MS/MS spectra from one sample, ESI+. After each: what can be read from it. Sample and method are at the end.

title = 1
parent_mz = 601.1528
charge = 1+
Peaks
305.041 99 (C16H10NaO5+)
317.042 114
333.037 110
335.052 80 (C17H12NaO6+)
363.048 64
365.062 168 (C18H14NaO7+)
419.074 181 (C21H16NaO8+)
420.078 50
437.085 534 (C21H18NaO9+)
438.089 133
455.095 100 (C21H20NaO10+)
583.141 153 (C27H28NaO13+ (loss of H2O))
584.146 63
601.153 999 (precursor)
Result: Formula C27H30O14, ion [M+Na]+. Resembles isovitexin 2''-O-rhamnoside (CC1OC(OC2C(c3c(O)cc4oc(-c5ccc(O)cc5)cc(=O)c4c3O)OC(CO)C(O)C2O)C(O)C(O)C1O) but not peak for peak; possibly an isomer. Elutes at 3.0 min.

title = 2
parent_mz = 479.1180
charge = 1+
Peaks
85.029 85 (C4H5O2+)
97.028 28 (C5H5O2+)
127.039 20 (C6H7O3+)
227.128 39
272.091 165
283.154 46
285.039 21 (C15H9O6+)
300.086 82
302.041 61
317.065 999 (C16H13O7+)
318.068 199
319.071 24
Result: [M+H]+, C22H22O12, COc1cc(-c2oc3cc(O)cc(O)c3c(=O)c2OC2OC(CO)C(O)C(O)C2O)ccc1O, Isorhamnetin-3-O-glucoside [level 2] A positional isomer or stereoisomer could give the same spectrum. Elutes at 2.8 min.

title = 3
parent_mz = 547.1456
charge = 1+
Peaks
295.060 632 (C17H11O5+)
307.059 620 (C18H11O5+)
325.070 652 (C18H13O6+)
337.070 371 (C19H13O6+)
349.071 599 (C20H13O6+)
361.071 550
379.081 632 (C21H15O7+)
391.081 952
409.092 768 (C22H17O8+)
463.102 385 (C25H19O9+ (loss of CH8O4))
481.113 999 (C25H21O10+ (loss of CH6O3))
493.114 635 (C26H21O10+ (loss of 3 H2O))
511.124 762 (C26H23O11+ (loss of 2 H2O))
512.127 345
Result: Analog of Isoschaftoside (O=c1cc(-c2ccc(O)cc2)oc2c(C3OC(CO)C(O)C(O)C3O)c(O)c(C3OCC(O)C(O)C3O)c(O)c12); mass difference -18.0106, -H2O. That gives C26H27O13+. Treat the relationship as a lead only. Elutes at 3.0 min.

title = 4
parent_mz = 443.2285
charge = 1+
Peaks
81.034 316 (C5H5O+)
85.029 254 (C4H5O2+)
99.045 130 (C5H7O2+)
109.028 308 (C6H5O2+)
123.118 54
127.039 999 (C6H7O3+)
128.043 87
213.040 300 (C9H9O6+)
216.126 108
231.051 56 (C9H11O7+)
313.069 190
381.103 103
409.099 130
427.108 84
Result: Composition C22H35O9+; not identified further. (p = 0.95). Elutes at 3.1 min.

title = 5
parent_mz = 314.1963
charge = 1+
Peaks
81.071 116 (C6H9+)
105.070 133 (C8H9+)
147.119 127
165.130 106
226.180 257 (C13H24NO2+ (loss of C3H4O3))
232.932 129
236.165 288 (C14H22NO2+ (loss of C2H6O3))
250.943 116
254.175 413 (C14H24NO3+ (loss of C2H4O2))
264.164 99
268.190 825 (C15H26NO3+ (loss of CH2O2))
269.195 203
296.185 270 (C16H26NO4+ (loss of H2O))
314.196 999 (precursor)
Result: Ion formula probably C16H28NO5+. (p = 0.77). Elutes at 3.1 min.

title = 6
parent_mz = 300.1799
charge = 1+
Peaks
81.070 287 (C6H9+)
147.117 376 (C11H15+)
165.127 235 (C11H17O+)
193.122 300 (C12H17O2+)
212.165 294 (C12H22NO2+ (loss of C3H4O3))
222.149 504 (C13H20NO2+ (loss of C2H6O3))
226.180 663 (C13H24NO2+ (loss of C2H2O3))
240.159 464 (C13H22NO3+ (loss of C2H4O2))
250.144 712 (C14H20NO3+ (loss of CH6O2))
251.151 154 (C14H21NO3+•)
254.175 557 (C14H24NO3+ (loss of CH2O2))
268.154 419 (C14H22NO4+ (loss of CH4O))
282.169 523 (C15H24NO4+ (loss of H2O))
300.180 999 (precursor)
Result: Composition C15H26NO5+; not identified further. (p = 0.93). Elutes at 3.0 min.

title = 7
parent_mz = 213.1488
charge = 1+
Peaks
81.070 113 (C6H9+)
83.086 139 (C6H11+)
87.044 82 (C4H7O2+)
93.070 88 (C7H9+)
95.086 71 (C7H11+)
97.065 627 (C6H9O+)
97.101 293 (C7H13+)
107.086 102 (C8H11+)
109.101 135 (C8H13+)
125.096 250 (C8H13O+ (loss of C4H8O2))
177.128 73 (C12H17O+ (loss of 2 H2O))
195.138 403 (C12H19O2+ (loss of H2O))
196.142 69
213.149 999 (precursor)
Result: Composition C12H21O3+; not identified further. (p = 1.00). Elutes at 2.9 min.

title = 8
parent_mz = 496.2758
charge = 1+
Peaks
79.054 54 (C6H7+)
81.070 999 (C6H9+)
82.073 72
85.029 481 (C4H5O2+)
95.086 153 (C7H11+)
97.029 111 (C5H5O2+)
127.039 189 (C6H7O3+)
137.133 307 (C10H17+)
145.050 377 (C6H9O4+)
163.060 97 (C6H11O5+)
352.123 55 (C13H22NO10+)
395.163 91
423.159 116
447.347 69
Result: Likely formula C22H38O11 ([M+NH4]+, ion C22H42NO11+). (p = 1.00). Elutes at 3.0 min.

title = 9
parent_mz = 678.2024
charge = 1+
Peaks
85.029 204 (C4H5O2+)
174.076 773 (C7H12NO4+)
299.055 999 (C16H11O6+)
300.058 173
313.070 175 (C17H13O6+)
327.050 339 (C17H11O7+)
329.065 665 (C17H13O7+)
339.050 557 (C18H11O7+)
341.066 372 (C18H13O7+)
359.076 312 (C18H15O8+)
496.124 647 (C25H22NO10+)
497.128 232
532.146 803 (C25H26NO12+)
533.149 272
Result: Likely formula C31H35NO16 ([M+H]+, ion C31H36NO16+). (p = 0.92). Elutes at 2.9 min.

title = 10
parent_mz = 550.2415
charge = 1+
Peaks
76.022 408 (C2H6NS+)
81.034 170 (C5H5O+)
130.050 127 (C5H8NO3+)
137.060 227 (C8H9O2+)
162.022 594 (C5H8NO3S+)
175.076 163 (C11H11O2+)
179.049 999
193.122 391 (C12H17O2+)
219.066 176 (C12H11O4+)
225.149 155 (C13H21O3+)
233.059 260
303.049 457 (C7H15N2O9S+)
308.091 648 (C10H18N3O6S+)
389.251 364
Result: Likely formula C23H39N3O10S ([M+H]+, ion C23H40N3O10S+). (p = 0.94). Elutes at 2.8 min.

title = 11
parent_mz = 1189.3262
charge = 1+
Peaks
85.029 99 (C4H5O2+)
299.054 516 (C16H11O6+)
300.059 96
325.071 99 (C18H13O6+)
329.065 101 (C17H13O7+)
367.082 224 (C20H15O7+)
395.076 527 (C21H15O8+)
396.079 111
413.087 771 (C21H17O9+)
414.091 153
431.097 999 (C21H19O10+)
432.101 220
449.108 542 (C21H21O11+)
450.111 118
Result: Composition C54H61O30+; not identified further. Class: Flavonoids. (p = 0.99). Elutes at 2.8 min.

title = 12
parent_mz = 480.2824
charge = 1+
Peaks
81.070 162 (C6H9+)
85.029 743 (C4H5O2+)
87.008 239 (C3H3O3+)
95.087 227 (C7H11+)
97.029 300 (C5H5O2+)
105.018 999 (C3H5O4+)
109.029 316 (C6H5O2+)
109.101 321 (C8H13+)
123.117 435 (C9H15+)
127.039 970 (C6H7O3+)
145.050 330 (C6H9O4+)
179.180 527 (C13H23+)
197.190 278 (C13H25O+)
231.050 357 (C9H11O7+)
Result: Likely formula C22H38O10 ([M+NH4]+, ion C22H42NO10+). (p = 0.99). Elutes at 2.9 min.

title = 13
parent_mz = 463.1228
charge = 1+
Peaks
85.029 297 (C4H5O2+)
127.039 204 (C6H7O3+)
287.056 194 (C15H11O6+)
299.055 999 (C16H11O6+)
300.059 211
313.070 235 (C17H13O6+)
315.050 592 (C16H11O7+)
329.066 281 (C17H13O7+)
339.093 357
367.082 368 (C20H15O7+ (loss of C2H8O4))
395.077 810 (C21H15O8+ (loss of CH8O3))
396.087 251
409.092 165 (C22H17O8+ (loss of 3 H2O))
413.087 495 (C21H17O9+ (loss of CH6O2))
Result: Composition C22H23O11+; not identified further. (p = 0.99). Elutes at 3.0 min.

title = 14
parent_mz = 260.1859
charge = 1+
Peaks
90.977 131
107.086 114 (C8H11+)
121.101 104
131.086 96 (C10H11+)
133.101 153 (C10H13+)
147.117 184 (C11H15+)
149.096 164 (C10H13O+)
157.101 143 (C12H13+)
175.112 218 (C12H15O+ (loss of CH11NO3))
189.112 99 (C9H17O4+ (loss of C4H9N))
193.123 531 (C12H17O2+ (loss of CH9NO2))
211.133 999 (C12H19O3+ (loss of CH7NO))
212.136 177
225.148 145 (C13H21O3+ (loss of H2O + NH3))
Result: Likely formula C13H22O4 ([M+NH4]+, ion C13H26NO4+). (p = 0.98). Elutes at 3.1 min.

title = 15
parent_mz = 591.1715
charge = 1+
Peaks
85.029 402 (C4H5O2+)
140.068 385
313.070 959 (C17H13O6+)
314.074 169
343.081 345 (C18H15O7+)
353.109 183
381.098 333 (C21H17O7+)
383.077 328 (C20H15O8+)
409.092 676 (C22H17O8+)
410.095 200
427.103 999 (C22H19O9+)
428.106 316
445.113 585 (C22H21O10+)
446.117 186
Result: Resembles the [M+H]+ spectrum of Cassiaoccidentalin A (CC1OC(c2c(O)cc3oc(-c4ccc(O)cc4)cc(=O)c3c2O)C(OC2OC(C)C(O)C(O)C2O)C(=O)C1O, m/z 561.1603); the precursor differs by +CH2O. Ion C28H31O14+, neutral C28H30O14. The scaffold is a hypothesis. Elutes at 3.1 min.

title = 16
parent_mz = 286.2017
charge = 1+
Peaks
81.071 46 (C6H9+)
100.112 108 (C6H14N+)
124.076 118 (C7H10NO+)
133.102 60 (C10H13+)
147.119 45
158.084 55
236.164 227 (C14H22NO2+ (loss of CH6O2))
237.167 63
253.126 42
254.176 58 (C14H24NO3+ (loss of CH4O))
268.191 686 (C15H26NO3+ (loss of H2O))
269.169 417
269.198 145
286.201 999 (precursor)
Result: Composition C15H28NO4+; not identified further. (p = 0.99). Elutes at 3.0 min.

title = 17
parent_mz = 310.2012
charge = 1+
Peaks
79.054 53 (C6H7+)
81.071 31 (C6H9+)
86.060 153 (C4H8NO+)
87.044 45 (C4H7O2+)
91.055 32 (C7H7+)
93.070 51 (C7H9+)
105.071 41
150.092 42 (C9H12NO+)
171.119 35
189.130 36
274.185 74
292.232 77
293.234 31
310.201 999 (precursor)
Result: Composition C17H28NO4+; not identified further. (p = 1.00). Elutes at 2.9 min.

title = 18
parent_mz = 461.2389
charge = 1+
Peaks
85.029 512 (C4H5O2+)
87.008 293 (C3H3O3+)
97.028 226 (C5H5O2+)
105.018 584 (C3H5O4+)
109.029 269 (C6H5O2+)
111.117 530 (C8H15+)
121.101 307
125.096 207 (C8H13O+)
127.039 649 (C6H7O3+)
139.112 819 (C9H15O+)
177.164 685 (C13H21+)
195.174 999 (C13H23O+)
213.185 295 (C13H25O2+)
298.180 218 (C16H26O5+•)
Result: Likely formula C22H36O10 ([M+H]+, ion C22H37O10+). (p = 0.97). Elutes at 3.0 min.
Structure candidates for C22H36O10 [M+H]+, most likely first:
- CC(CCC1C(C)CC(=O)CC1(C)C)OC1OC(COC(=O)CC(=O)O)C(O)C(O)C1O (in silico) (10%)
- something else (90%)

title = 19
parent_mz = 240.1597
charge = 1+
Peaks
81.071 98 (C6H9+)
96.082 133 (C6H10N+)
103.075 368 (C5H11O2+)
107.086 97 (C8H11+)
124.076 443 (C7H10NO+)
140.072 92
153.080 103
163.114 121
194.157 93
204.141 104
205.126 87
209.117 115 (C12H17O3+ (loss of CH5N))
222.149 999 (C13H20NO2+ (loss of H2O))
223.156 247 (C13H21NO2+•)
Result: Composition C13H22NO3+; not identified further. (p = 0.99). Elutes at 3.0 min.

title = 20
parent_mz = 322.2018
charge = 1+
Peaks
81.071 31 (C6H9+)
114.055 40 (C5H8NO2+)
134.098 20
164.073 21
180.102 100 (C10H14NO2+)
181.108 19
229.075 32
232.932 18
276.196 99 (C17H26NO2+ (loss of CH2O2))
277.203 21
292.160 19
304.190 229 (C18H26NO3+ (loss of H2O))
305.194 68
322.201 999 (precursor)
Result: Composition C18H28NO4+; not identified further. (p = 0.99). Elutes at 2.9 min.

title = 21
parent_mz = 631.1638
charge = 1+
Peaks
117.091 70 (C6H13O2+)
321.037 146 (C16H10NaO6+)
333.037 145 (C17H10NaO6+)
349.033 158 (C17H10NaO7+)
351.048 77 (C17H12NaO7+)
381.059 118
435.069 228 (C21H16NaO9+)
436.073 62
453.080 573 (C21H18NaO10+)
454.083 146
467.095 100 (C22H20NaO10+)
599.138 272 (C27H28NaO14+ (loss of CH4O))
600.141 104
631.164 999 (precursor)
Result: Likely formula C28H32O15 ([M+Na]+, ion C28H32NaO15+). (p = 0.99). Elutes at 3.0 min.

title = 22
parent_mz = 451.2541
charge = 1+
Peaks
81.070 287 (C6H9+)
95.086 406 (C7H11+)
105.070 66 (C8H9+)
109.102 70
119.087 150
127.040 71 (C6H7O3+)
133.102 110 (C10H13+)
161.133 462 (C12H17+)
179.143 409 (C12H19O+)
253.182 67
269.116 73
271.190 999 (C15H27O4+)
272.193 282
379.190 64
Result: Likely formula C21H38O10 ([M+H]+, ion C21H39O10+). (p = 0.97). Elutes at 3.1 min.

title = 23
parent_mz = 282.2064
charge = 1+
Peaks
79.055 27 (C6H7+)
81.070 38 (C6H9+)
91.054 69 (C7H7+)
93.070 36 (C7H9+)
95.086 29 (C7H11+)
100.112 98 (C6H14N+)
105.070 40 (C8H9+)
119.086 30 (C9H11+)
165.141 25
197.012 28
236.128 67
247.173 28
264.196 82 (C16H26NO2+ (loss of H2O))
282.206 999 (precursor)
Result: Ion formula probably C16H28NO3+. (p = 0.63). Elutes at 2.8 min.

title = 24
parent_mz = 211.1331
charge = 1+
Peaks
81.034 999 (C5H5O+)
81.070 270 (C6H9+)
83.049 317 (C5H7O+)
83.086 460 (C6H11+)
91.054 249 (C7H7+)
95.049 453 (C6H7O+)
105.070 220 (C8H9+)
111.080 202 (C7H11O+)
119.086 236 (C9H11+ (loss of C3H8O3))
147.117 241 (C11H15+ (loss of CH2O2 + H2O))
157.101 276 (C12H13+ (loss of 3 H2O))
175.112 303 (C12H15O+ (loss of 2 H2O))
193.122 678 (C12H17O2+ (loss of H2O))
211.133 332 (precursor)
Result: Composition C12H19O3+; not identified further. (p = 1.00). Elutes at 3.0 min.

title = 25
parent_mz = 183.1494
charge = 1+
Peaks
83.049 95 (C5H7O+)
84.081 33
84.960 24
85.065 102 (C5H9O+ (loss of C5H10N2))
100.076 975 (C5H10NO+ (loss of C5H9N))
101.079 66
113.964 21
156.138 999 (C9H18NO+ (loss of HCN))
157.142 133
183.149 150 (precursor)
Result: Likely formula C10H18N2O ([M+H]+, ion C10H19N2O+). (p = 0.99). Elutes at 2.9 min.

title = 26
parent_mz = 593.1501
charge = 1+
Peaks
85.029 458 (C4H5O2+)
287.055 154 (C15H11O6+)
299.055 279 (C16H11O6+)
311.055 196 (C17H11O6+)
313.071 223 (C17H13O6+)
323.055 161 (C18H11O6+)
329.065 213 (C17H13O7+)
339.050 304 (C18H11O7+)
341.066 999 (C18H13O7+)
342.069 216
357.061 430 (C18H13O8+)
359.076 307 (C18H15O8+)
395.076 226 (C21H15O8+)
413.086 234 (C21H17O9+)
Result: Likely formula C27H28O15 ([M+H]+, ion C27H29O15+). Class: Flavonoids. (p = 0.97). Elutes at 3.0 min.

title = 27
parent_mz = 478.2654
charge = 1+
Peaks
85.029 706 (C4H5O2+)
87.008 300 (C3H3O3+)
97.028 304 (C5H5O2+)
105.018 892 (C3H5O4+)
109.029 459 (C6H5O2+)
111.117 328 (C8H15+)
121.101 177
127.039 865 (C6H7O3+)
139.112 567 (C9H15O+)
145.050 240 (C6H9O4+)
177.164 630 (C13H21+)
195.174 999 (C13H23O+)
213.185 675 (C13H25O2+)
231.050 263 (C9H11O7+)
Result: Likely formula C22H36O10 ([M+NH4]+, ion C22H40NO10+). (p = 0.97). Elutes at 3.0 min.

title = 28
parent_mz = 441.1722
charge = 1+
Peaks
128.108 23
140.070 44
193.125 54
203.056 46 (C8H11O6+)
225.150 28
245.067 93
279.161 61
281.136 116 (C13H22NaO5+)
287.037 134 (C9H12NaO9+)
289.023 43
289.053 999 (C9H14NaO9+)
290.056 123
397.184 91 (C18H30NaO8+ (loss of CO2))
409.153 22
Result: Likely formula C19H30O10 ([M+Na]+, ion C19H30NaO10+). Another ion of the same compound would help confirm this. (p = 0.90). Elutes at 2.7 min.

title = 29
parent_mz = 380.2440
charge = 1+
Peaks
79.055 111 (C6H7+)
81.070 112 (C6H9+)
91.054 103 (C7H7+)
93.070 248 (C7H9+)
121.065 947 (C8H9O+)
147.117 158 (C11H15+)
171.117 161 (C13H15+)
177.055 459 (C10H9O3+)
180.102 999 (C10H14NO2+)
181.106 149
207.138 190 (C13H19O2+)
269.174 135 (C15H25O4+)
362.232 187 (C21H32NO4+ (loss of H2O))
380.243 258 (precursor)
Result: Ion formula probably C21H34NO5+. (p = 0.56). Elutes at 3.2 min.

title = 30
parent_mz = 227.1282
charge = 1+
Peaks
83.086 163 (C6H11+)
91.054 183 (C7H7+)
95.049 257 (C6H7O+)
107.086 370 (C8H11+)
109.065 219 (C7H9O+)
109.101 120 (C8H13+)
111.081 999 (C7H11O+)
125.096 144 (C8H13O+)
135.080 132 (C9H11O+ (loss of C3H8O3))
153.091 670 (C9H13O2+ (loss of C3H6O2))
169.086 958 (C9H13O3+ (loss of C3H6O))
170.090 142
185.117 223 (C10H17O3+ (loss of C2H2O))
195.102 679 (C11H15O3+ (loss of CH4O))
Result: Composition C12H19O4+; not identified further. Class: Keto acids and derivatives. (p = 1.00). Elutes at 2.8 min.

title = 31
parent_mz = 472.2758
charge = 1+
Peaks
85.029 999 (C4H5O2+)
86.033 44
91.039 68 (C3H7O3+)
97.029 249 (C5H5O2+)
99.045 33
102.091 245
109.029 76 (C6H5O2+)
123.118 42
127.039 430 (C6H7O3+)
145.050 695 (C6H9O4+)
146.053 56
163.060 135 (C6H11O5+)
447.346 64
454.244 102
Result: Composition C20H42NO11+; not identified further. (p = 1.00). Elutes at 2.9 min.

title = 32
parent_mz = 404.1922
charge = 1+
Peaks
81.070 266 (C6H9+)
93.070 174 (C7H9+)
107.086 82 (C8H11+)
135.117 119 (C10H15+)
149.133 568 (C11H17+)
157.013 114 (C6H5O5+)
159.117 227 (C12H15+)
177.127 162 (C12H17O+)
195.138 999 (C12H19O2+)
196.142 168
333.133 394 (C18H21O6+ (loss of H9NO3))
334.137 91
351.144 354 (C18H23O7+ (loss of 2 H2O + NH3))
352.148 89
Result: Likely formula C18H26O9 ([M+NH4]+, ion C18H30NO9+). (p = 0.93). Elutes at 3.1 min.

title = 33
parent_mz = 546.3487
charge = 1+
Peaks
85.029 47 (C4H5O2+)
99.081 31
101.096 35
115.075 74 (C6H11O2+)
117.091 999 (C6H13O2+)
118.094 75
175.133 408 (C9H19O3+)
176.136 46
193.144 49 (C9H21O4+)
233.175 135 (C12H25O4+)
251.186 55 (C12H27O5+)
367.269 548 (C18H39O7+)
368.273 136
447.347 64
Result: Likely formula C24H48O12 ([M+NH4]+, ion C24H52NO12+). (p = 0.96). Elutes at 2.8 min.
Structure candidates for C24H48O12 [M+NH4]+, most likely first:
- CC(CO)OCC(C)OCC(C)OCC(C)OCC(C)OCC(C)OC1OC(CO)C(O)C(O)C1O (in silico) (8%)
- CC(O)COC(C)COC(C)COC(C)COC(C)COC(C)COC1OC(CO)C(O)C(O)C1O (in silico) (8%)
- something else (84%)

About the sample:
Source: Zea mays
Instrument: Q-Exactive
Preparation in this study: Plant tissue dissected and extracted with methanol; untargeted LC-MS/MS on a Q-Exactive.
Material: corn plant tissue
Treatment: untreated control
Extract: methanol
Study: Corn-Bacillus Interaction V
Keywords: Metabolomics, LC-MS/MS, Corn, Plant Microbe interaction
